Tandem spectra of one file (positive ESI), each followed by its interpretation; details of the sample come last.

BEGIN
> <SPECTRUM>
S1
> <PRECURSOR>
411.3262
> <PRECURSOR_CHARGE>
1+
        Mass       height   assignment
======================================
    135.1167            2
    145.1020            5    C11H13+
    147.0794            5   C10H11O+
    155.0844            3
    158.0725            3
    173.0955           93   C12H13O+
    174.0975           10
    175.1110           21   C12H15O+
    176.1144            3
    187.1090            5
    189.0920            3
    191.1065          100  C12H15O2+
    192.1100           11
    199.1089            3
    201.1228            2
    213.1262            6   C15H17O+
    215.1429            8   C15H19O+
    227.1401            3
    229.1623            2
    231.1351            3
    241.1570            4
    267.1756            3
    269.1885            4   C19H25O+
    323.2331            2
    337.2037            2
    393.3166           19 C28H41O+ loss of H2O
    394.3181            4
    411.3255            9 C28H43O2+ (precursor)
END
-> Ion formula C28H43O2+; adduct and structure open. (p = 1.00). It comes off at 538 s.

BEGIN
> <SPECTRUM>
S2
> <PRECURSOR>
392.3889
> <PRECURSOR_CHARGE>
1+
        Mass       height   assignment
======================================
     81.0713            6
     84.0451            8    C4H6NO+
     93.0694            4      C7H9+
    100.0753            6   C5H10NO+
    107.0852            9     C8H11+
    109.1008           13     C8H13+
    110.0976            4
    112.0742            6
    123.1150            4
    135.1161            9    C10H15+
    168.1371            6  C10H18NO+
    282.3190            3
    294.3166            4 C20H40N+ loss of C6H10O
    306.3152           12 C21H40N+ loss of C5H10O
    307.3209            4
    308.2941           47 C20H38NO+ loss of C6H12
    309.2964           10
    310.3076            5
    320.3311            8 C22H42N+ loss of C4H8O
    324.3263           12 C21H42NO+ loss of C5H8
    325.3321            4
    332.3330            5 C23H42N+ loss of C3H8O
    334.3457           10 C23H44N+ loss of C3H6O
    336.3265           26 C22H42NO+ loss of C4H8
    337.3298            7
    360.3644            5 C25H46N+ loss of CH4O
    374.3749            4
    392.3879          100 C26H50NO+ (precursor)
END
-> Formula only (level 4): C26H49NO, [M+H]+. It comes off at 605 s.

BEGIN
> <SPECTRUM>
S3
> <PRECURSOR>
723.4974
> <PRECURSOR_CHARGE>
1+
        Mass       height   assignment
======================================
     95.0841            5
    105.0709            3
    109.1017            4     C8H13+
    121.1017            7     C9H13+
    123.1195            6
    133.0984            4
    135.1165            3
    139.1079            3
    159.1169            3
    161.1322            3
    183.0398            6
    261.2099            6
    262.2184            3
    263.2334            9
    335.2585            9  C21H35O3+
    337.2729           10  C21H37O3+
    549.4845            8  C35H65O4+
    550.4953            4
    551.5029            5  C35H67O4+
    552.4987            5
    574.3832            5
    597.4880          100
    598.4896           45
    599.4991            9
    633.4609            4 C38H66O5P+ loss of C3H6O3
    721.4488            4
END
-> Ion C41H72O8P+, likely [M+H]+ of C41H71O8P; structure open. (p = 0.94). It comes off at 442 s.
Possible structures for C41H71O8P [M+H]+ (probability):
0.30 CCC=CCC=CCC=CCCCCCCCC(=O)OC(COC(=O)CCCCCCCC=CCC=CCCCCC)COP(=O)(O)OCC
0.70 something else

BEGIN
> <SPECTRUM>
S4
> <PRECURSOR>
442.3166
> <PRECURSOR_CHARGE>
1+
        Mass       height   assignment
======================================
    114.0535            9
    116.0708            3
    128.0687            3
    130.0870            8  C6H12NO2+
    140.0700            9  C7H10NO2+
    142.0496           16   C6H8NO3+
    142.0854           10  C7H12NO2+
    156.0664           14  C7H10NO3+
    158.0805           51  C7H12NO3+
    159.0845            4
    162.0766            4
    168.0650           10  C8H10NO3+
    170.0801            3
    174.0738            4
    184.0592           12  C8H10NO4+
    186.0759          100  C8H12NO4+
    187.0794           11
    188.0905            6  C8H14NO4+
    202.0701            6  C8H12NO5+
    378.2990            4
    396.3115           10 C23H42NO4+ loss of CH2O2
    397.3157            3
    406.2932            4 C24H40NO4+ loss of 2 H2O
    414.3209           13 C23H44NO5+ loss of CO
    415.3244            3
    424.3067           14 C24H42NO5+ loss of H2O
    425.3061            3
    442.3190           11 C24H44NO6+ (precursor)
END
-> Best ion formula, uncertain: C24H44NO6+. (p = 0.78). It comes off at 446 s.

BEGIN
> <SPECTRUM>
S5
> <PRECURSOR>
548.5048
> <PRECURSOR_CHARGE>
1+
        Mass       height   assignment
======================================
     95.0855            3
     96.0830            3
     97.1010            2
    105.0680            2
    108.0818            3
    121.0982            2
    133.1011            5    C10H13+
    135.1157            3
    147.1136            2
    247.2415            3
    254.2508            4
    259.2412           11    C19H31+
    264.2684            6   C18H34N+
    272.2585           16 C16H34NO2+
    273.2601            3
    276.2689          100   C19H34N+
    277.2722           21
    278.2770            4
    294.2782           13  C19H36NO+
    295.2822            3
    338.3040            5 C21H40NO2+
    350.3049            3
    368.3151            5 C22H42NO3+
    530.4933            5 C35H64NO2+ loss of H2O
    531.4968            4
    548.5013            3 C35H66NO3+ (precursor)
END
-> Ion formula C35H66NO3+; adduct and structure open. Class: Sphingolipids. (p = 0.99). It comes off at 651 s.

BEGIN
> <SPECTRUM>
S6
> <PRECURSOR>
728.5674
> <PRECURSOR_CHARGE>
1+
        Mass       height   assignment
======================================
    135.1167            2
    147.1166            3
    247.2419            4    C18H31+
    259.2417           15    C19H31+
    260.2448            3
    264.2685            3
    272.2581           19 C16H34NO2+
    273.2610            3
    276.2685          100   C19H34N+
    277.2715           22
    294.2792           13  C19H36NO+
    295.2820            3
    310.2740            3
    338.3049            5 C21H40NO2+
    350.3055            4
    368.3163           16 C22H42NO3+
    369.3197            4
    518.4933            4
    530.4935           31 C35H64NO2+
    531.4967           12
    532.5074            8 C35H66NO2+
    533.5123            3
    548.5043           21 C35H66NO3+
    549.5073            7
    599.5035            8  C39H67O4+
    600.5078            4
    710.5563           11 C41H76NO8+ loss of H2O
    711.5603            5
END
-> Lipid HexCer 35:2;O3 (C41H77NO9, [M+H]+); chains and positions are not fixed. (p = 0.96). It comes off at 610 s.

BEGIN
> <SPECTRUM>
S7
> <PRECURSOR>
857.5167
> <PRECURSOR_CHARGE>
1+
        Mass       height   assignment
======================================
    283.0186          100 C6H13NaO9P+
    284.0226            8
    575.5043           19
    576.5068            8
    577.5129            6
    578.5218            2
    597.4856            6
    598.4915            3
    599.5026           10
    600.5028            4
    601.5135            6
    857.5132           28
END
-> Lipid PI 34:2 (C43H79O13P, [M+Na]+); chains and positions are not fixed. (p = 0.97). It comes off at 557 s.

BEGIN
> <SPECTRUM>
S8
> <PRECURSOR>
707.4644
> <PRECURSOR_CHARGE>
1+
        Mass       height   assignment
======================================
     81.0708            5      C6H9+
    107.0862            5     C8H11+
    121.1016            7     C9H13+
    147.1106            7
    148.9969          100 C2H7NaO4P+
    167.0074            7 C2H9NaO5P+
    225.2218            5   C15H29O+
    261.2218            6   C18H29O+
    325.2825            6
    429.2340            5
    465.2356            9 C23H39NaO6P+
    559.4697           32
    560.4800           18
    561.4803            8
    581.4507           75
    582.4595           22
    583.4615            5
    585.4894           49
    586.4945           16
    597.4835            7 C37H66NaO4+
    705.4372            7
    705.4832            6
    707.4607           89 C38H69NaO8P+ (precursor)
END
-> Ion C38H69NaO8P+, likely [M+Na]+ of C38H69O8P; structure open. (p = 0.97). It comes off at 530 s.
Possible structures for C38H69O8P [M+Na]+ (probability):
0.30 CCC=CCC=CCC=CCCCCCCCC(=O)OC(COC(=O)CCCCCCCCCCCCCC)COP(=O)(O)OCC
0.03 CCC=CCC=CCC=CCCCCCCCC(=O)OCC(COP(=O)(O)OCC)OC(=O)CCCCCCCCCCCCCC (in silico)
0.67 something else

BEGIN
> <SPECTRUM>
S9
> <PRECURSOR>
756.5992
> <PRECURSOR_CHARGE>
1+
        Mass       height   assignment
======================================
    184.0728           19  C9H12O4+•
    247.2417            5    C18H31+
    259.2418           16    C19H31+
    260.2448            3
    264.2671            3
    276.2684          100   C19H34N+
    277.2712           21
    278.2759            3
    294.2787           12  C19H36NO+
    295.2820            3
    300.2899           20 C18H38NO2+
    301.2938            5
    338.3065            3
    366.3369            6 C23H44NO2+
    378.3357            4 C24H44NO2+
    396.3478           16 C24H46NO3+
    397.3524            5
    546.5251            4
    558.5248           36 C37H68NO2+
    559.5280           16
    560.5408           10 C37H70NO2+
    561.5430            4
    573.4879           37
    574.4918           11
    576.5355           22 C37H70NO3+
    577.5385           11
    738.5896           15 C43H80NO8+ loss of H2O
    739.5923            8
END
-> Ion C43H82NO9+, likely [M+H]+ of C43H81NO9; structure open. (p = 0.92). It comes off at 643 s.

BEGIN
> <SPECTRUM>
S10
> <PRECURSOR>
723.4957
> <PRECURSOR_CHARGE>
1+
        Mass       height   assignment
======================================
     93.0707            3
     95.0871            6
    107.0859            3
    109.1004            6     C8H13+
    119.0852            3
    121.1036            3
    127.0135            3
    133.0978            3
    135.1178            6    C10H15+
    147.1163            5    C11H15+
    159.1134            2
    161.1317            3
    183.0418            8  C5H12O5P+
    243.2084            3
    261.2198            6   C18H29O+
    263.2413            4
    264.2391            4
    335.2571            5  C21H35O3+
    337.2747            8  C21H37O3+
    549.4788            4
    551.5036            3
    595.4694            5
    597.4888          100
    598.4907           53
    599.4959           10
    600.5015            3
    633.4574            4
    634.4572            4
END
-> Ion C41H72O8P+, likely [M+H]+ of C41H71O8P; structure open. (p = 0.97). It comes off at 465 s.
Possible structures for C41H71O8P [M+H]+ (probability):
0.30 CCC=CCC=CCC=CCCCCCCCC(=O)OC(COC(=O)CCCCCCCC=CCC=CCCCCC)COP(=O)(O)OCC
0.70 something else

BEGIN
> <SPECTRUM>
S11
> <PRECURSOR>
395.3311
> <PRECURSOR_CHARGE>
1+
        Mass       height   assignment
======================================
     69.0704           28      C5H9+
     83.0861           22     C6H11+
     95.0861           19     C7H11+
    109.1012           29     C8H13+
    121.1015           21     C9H13+
    143.0837           25
    145.0996           18
    155.0842           17
    157.1008           64    C12H13+
    159.1159           38    C12H15+
    169.1017           19    C13H13+
    171.1165           28    C13H15+
    183.1164           34    C14H15+
    185.1330           27    C14H17+
    197.1321           34    C15H17+
    199.1476           47    C15H19+
    209.1320           19    C16H17+
    211.1471          100    C16H19+
    213.1625           30    C16H21+
    223.1472           22    C17H19+
    225.1622           30
    237.1622           26    C18H21+
    251.1789           47    C19H23+
    253.1920           49
    293.2277           19    C22H29+
    307.2399           17 C23H31+ loss of C5H12O
    377.3187           38 C28H41+ loss of H2O
    395.3296           21 C28H43O+ (precursor)
END
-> Ion formula C28H43O+; adduct and structure open. (p = 1.00). It comes off at 499 s.
Possible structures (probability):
0.31 Cerevisterol, CC(C)C(C)C=CC(C)C1CCC2C3=CC(O)C4(O)CC(O)CCC4(C)C3CCC21C as [M+H-2H2O]+
0.14 ergosta-5,7,22,24(28)-tetraen-3beta-ol, C=C(C=CC(C)C1CCC2C3=CC=C4CC(O)CCC4(C)C3CCC21C)C(C)C as [M+H]+
0.06 2beta,3beta,12alpha-trihydroxyergosta-7,22-diene, CC(C)C(C)C=CC(C)C1CCC2C3=CCC4CC(O)C(O)CC4(C)C3CC(O)C21C as [M+H-2H2O]+
0.49 something else

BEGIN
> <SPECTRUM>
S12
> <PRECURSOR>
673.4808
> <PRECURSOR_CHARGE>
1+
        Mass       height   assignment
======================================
     81.0706            5      C6H9+
     95.0855           10     C7H11+
     97.1017            3
    107.0861            3
    109.1014            8     C8H13+
    121.1019            4
    123.1160            4     C9H15+
    135.1179            5
    137.1323            5    C10H17+
    149.1322            5    C11H17+
    155.0092           10
    183.0441            4
    239.2353           10   C16H31O+
    245.2269            3
    261.2219            7   C18H29O+
    263.2353           10   C18H31O+
    313.2742           15  C19H37O3+
    314.2821            3
    337.2740            5  C21H37O3+
    393.2429            3
    547.4717           43  C35H63O4+
    548.4781           16
    549.4720            3
    573.4870           33 C37H65O4+ loss of H5O4P
    574.4915            9
    575.5030          100 C37H67O4+ loss of H3PO4
    576.5068           41
    577.5049            8
END
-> Ion C37H70O8P+, likely [M+H]+ of C37H69O8P; structure open. (p = 0.90). It comes off at 544 s.

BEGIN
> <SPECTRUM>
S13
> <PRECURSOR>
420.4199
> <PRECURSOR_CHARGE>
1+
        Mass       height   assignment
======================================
     84.0450            3    C4H6NO+
     93.0691            2      C7H9+
    100.0767            4   C5H10NO+
    107.0853            4     C8H11+
    109.1017            6     C8H13+
    110.0964            2    C7H12N+
    112.0768            4
    135.1152            5
    168.1380            5  C10H18NO+
    286.3091            2  C18H40NO+
    310.3456            2   C21H44N+
    322.3457            2 C22H44N+ loss of C6H10O
    334.3467            6 C23H44N+ loss of C5H10O
    335.3566            3
    336.3255           24 C22H42NO+ loss of C6H12
    337.3304            4
    338.3433            3 C22H44NO+ loss of C6H10
    348.3602            3 C24H46N+ loss of C4H8O
    352.3554           10 C23H46NO+ loss of C5H8
    360.3620            3 C25H46N+ loss of C3H8O
    362.3782            8 C25H48N+ loss of C3H6O
    363.3863            2
    364.3580           19 C24H46NO+ loss of C4H8
    365.3606            4
    388.3945            3 C27H50N+ loss of CH4O
    402.4115            3 C28H52N+ loss of H2O
    403.4171            2
    420.4202          100 C28H54NO+ (precursor)
END
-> Best formula C28H53NO as [M+H]+; not identified further. It comes off at 640 s.

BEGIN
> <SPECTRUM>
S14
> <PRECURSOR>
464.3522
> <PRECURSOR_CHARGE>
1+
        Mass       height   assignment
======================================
    242.2830            1   C16H36N+
    243.2855            1
    244.1341            1 C15H18NO2+
    245.1403            1
    258.1511            1
    268.1751            1
    284.1651            1 C18H22NO2+
    285.1714            2 C18H23NO2+•
    286.1780            1
    322.2187            1
    323.2186            1
    324.1974            1 C21H26NO2+
    339.2188            1 C22H29NO2+•
    340.2269            1 C22H30NO2+
    380.2957            1 C26H38NO+ loss of C5H8O
    381.3026            2 C26H39NO+•
    382.3044            2
    392.2915            1
    409.2961            1
    410.3057            8 C27H40NO2+ loss of C4H6
    411.3051            2 C31H39+ loss of 2 H2O + NH3
    436.3587            3 C30H46NO+ loss of CO
    437.3583            1
    446.3441            2 C31H44NO+ loss of H2O
    447.3444            1
    449.3279            2 C30H43NO2+•
    450.3264            1
    464.3525          100 C31H46NO2+ (precursor)
END
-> Formula only (level 4): ion C31H46NO2+; adduct uncertain. It comes off at 640 s.

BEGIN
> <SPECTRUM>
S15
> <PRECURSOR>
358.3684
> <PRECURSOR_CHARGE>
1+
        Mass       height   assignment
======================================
     70.0663            1
     88.0762            3
    102.0914            1
    106.0863            5
    296.3309            1 C20H42N+ loss of C2H6O2
    314.3415            2 C20H44NO+ loss of C2H4O
    340.3576           11 C22H46NO+ loss of H2O
    341.3607            2
    358.3682          100 C22H48NO2+ (precursor)
END
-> Ion formula C22H48NO2+; adduct and structure open. (p = 1.00). It comes off at 464 s.

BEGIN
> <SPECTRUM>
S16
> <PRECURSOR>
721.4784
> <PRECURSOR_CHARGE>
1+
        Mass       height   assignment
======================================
     95.0863            3
    109.1010            2
    121.1004            2
    123.1155            2
    135.1154            2
    148.9970          100 C2H7NaO4P+
    150.0010            2
    167.0076            8 C2H9NaO5P+
    237.2201            3
    263.2378            4
    441.2369            7 C21H39NaO6P+
    467.2542            8
    468.2590            3
    573.4885           36
    574.4928           17
    575.4968            8
    595.4703           78
    596.4738           31
    597.4844           17 C37H66NaO4+
    598.4894            4
    599.5039            4 C37H68NaO4+
    613.4808            4
    718.4487            4
    719.4585            3
    721.4782           95 C39H71NaO8P+ (precursor)
END
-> Ion C39H71NaO8P+, likely [M+Na]+ of C39H71O8P; structure open. Class: Glycerophospholipids. (p = 0.97). It comes off at 541 s.
Possible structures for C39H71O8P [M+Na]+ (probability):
0.30 CCC=CCC=CCC=CCCCCCCCC(=O)OC(COC(=O)CCCCCCCCCCCCCCC)COP(=O)(O)OCC
0.06 CCC=CCC=CCC=CCCCCCCCC(=O)OCC(COP(=O)(O)OCC)OC(=O)CCCCCCCCCCCCCCC (in silico)
0.05 CCCCC=CCCCCCCCC(=O)OCC(COP(=O)(O)OCC)OC(=O)CCCCCCCCCC=CCC=CCCCCC
0.59 something else

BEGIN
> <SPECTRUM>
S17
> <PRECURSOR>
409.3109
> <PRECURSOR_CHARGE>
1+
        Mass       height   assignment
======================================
    105.0696            7      C8H9+
    121.0990            6
    131.0855           13    C10H11+
    133.1007            8    C10H13+
    135.1152            7
    143.0858           12    C11H11+
    145.1016           24    C11H13+
    147.1158            7    C11H15+
    157.1019            8    C12H13+
    159.1193            8
    171.0792            9
    173.0969           23   C12H13O+
    181.1027            6
    195.1133            6
    213.1270            7   C15H17O+
    227.1428            6   C16H19O+
    237.1652           14    C18H21+
    265.1600            7   C19H21O+
    266.1632            7
    267.1731           12   C19H23O+
    337.2055           14
    349.2547           15 C25H33O+ loss of C3H8O
    353.2817            9 C25H37O+ loss of C3H4O
    363.2692          100 C26H35O+ loss of C2H6O
    364.2698           24
    391.2969           23 C28H39O+ loss of H2O
    392.3004            8
    409.3093           12 C28H41O2+ (precursor)
END
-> Precursor ion composition C28H41O2+; no structure assigned. It comes off at 494 s.

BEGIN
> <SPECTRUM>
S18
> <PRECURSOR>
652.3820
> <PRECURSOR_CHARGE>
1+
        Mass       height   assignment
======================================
    109.1004           21     C8H13+
    155.1051            6
    173.1138            6
    229.1434            8  C12H21O4+
    239.2393            8
    242.1361            5
    313.2715            7
    337.1064           10
    467.3740          100  C28H51O5+
    468.3777           31
    469.3889            4  C28H53O5+
    649.4544            9
END
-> Ion formula C31H59NO11P+; adduct and structure open. (p = 0.97). It comes off at 470 s.

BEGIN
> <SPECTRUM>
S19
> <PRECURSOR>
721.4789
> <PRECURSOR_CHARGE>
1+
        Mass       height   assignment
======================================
     95.0859            3
    109.1004            3
    121.1011            3
    148.9971          100 C2H7NaO4P+
    167.0075            8 C2H9NaO5P+
    239.2375            3
    263.2369            2
    337.2734            2
    443.2529            5
    461.2633            3
    465.2377           11 C23H39NaO6P+
    466.2424            3
    573.4879           34
    574.4918           16
    575.4971            7
    595.4708           69
    596.4733           28
    597.4822            8 C37H66NaO4+
    599.5048           16
    600.5056            3
    613.4814            4
    721.4782           85 C39H71NaO8P+ (precursor)
END
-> Ion C39H71NaO8P+, likely [M+Na]+ of C39H71O8P; structure open. (p = 0.99). It comes off at 571 s.
Possible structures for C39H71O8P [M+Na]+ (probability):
0.30 CCC=CCC=CCC=CCCCCCCCC(=O)OC(COC(=O)CCCCCCCCCCCCCCC)COP(=O)(O)OCC
0.06 CCC=CCC=CCC=CCCCCCCCC(=O)OCC(COP(=O)(O)OCC)OC(=O)CCCCCCCCCCCCCCC (in silico)
0.05 CCCCC=CCCCCCCCC(=O)OCC(COP(=O)(O)OCC)OC(=O)CCCCCCCCCC=CCC=CCCCCC
0.59 something else

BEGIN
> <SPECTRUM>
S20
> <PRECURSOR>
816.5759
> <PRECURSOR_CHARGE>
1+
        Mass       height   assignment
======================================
    109.1020            3
    116.0697            3
    118.0865            8  C5H12NO2+
    123.0562            2
    184.0728          100 C5H15NO4P+
    185.0759            7
    350.2684            3
    573.4866           22  C37H65O4+
    574.4929           10
    575.5032            3
    599.5029            3
    600.5148            2
    629.5483            4
    631.5659           29  C41H75O4+
    632.5690           16
    633.5822            4  C41H77O4+
    813.5063            2
    814.5691            2
END
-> Ion C44H83NO10P+, likely [M+H]+ of C44H82NO10P; structure open. (p = 0.92). It comes off at 581 s.

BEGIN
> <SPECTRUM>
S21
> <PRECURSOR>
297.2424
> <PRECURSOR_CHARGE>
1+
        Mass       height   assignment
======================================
     81.0702            8      C6H9+
     93.0699            4      C7H9+
     95.0852           18     C7H11+
    109.1003           14     C8H13+
    113.0611            2
    121.1018            7     C9H13+
    123.1179            2
    135.1164            4
    141.1258            7
    151.1490            3
    169.1589           28   C11H21O+
    170.1595            4
    183.1371          100  C11H19O2+
    184.1404           10
    195.1743            2
    251.2364           11 C17H31O+ loss of CH2O2
    252.2362            2
END
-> Ion formula C18H33O3+; adduct and structure open. (p = 0.99). It comes off at 454 s.

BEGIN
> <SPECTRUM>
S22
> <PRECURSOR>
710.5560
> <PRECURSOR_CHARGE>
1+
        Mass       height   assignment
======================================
     96.0827            2
    135.1175            2
    239.2355            2
    247.2420            4
    259.2412           14    C19H31+
    260.2455            3
    264.2688            2
    272.2568           12 C16H34NO2+
    273.2643            3
    276.2684          100   C19H34N+
    277.2727           21
    278.2768            3
    294.2782           10  C19H36NO+
    295.2871            2
    338.3053            5 C21H40NO2+
    350.3032            3
    368.3154           13 C22H42NO3+
    369.3199            2
    518.4960            3
    530.4936           30 C35H64NO2+
    531.4965           10
    532.5074           10 C35H66NO2+
    533.5163            4
    548.5036            6 C35H66NO3+
    549.5081            3
    571.4731            5
    573.4869           13  C37H65O4+
    710.5560            9 C41H76NO8+ (precursor)
END
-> Ion formula C41H76NO8+; adduct and structure open. (p = 0.99). It comes off at 609 s.

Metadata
Source: Grifola frondosa
Mass spectrometer: maXis
Material: Mushrooms_raw
Setting: solid material, frozen
Food category: food_source_fungi
Method: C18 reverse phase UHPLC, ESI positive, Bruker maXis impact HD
Extract: ethanol-water (19:1)
Title: GFOP - Food - Beverage - Data set 1
Repository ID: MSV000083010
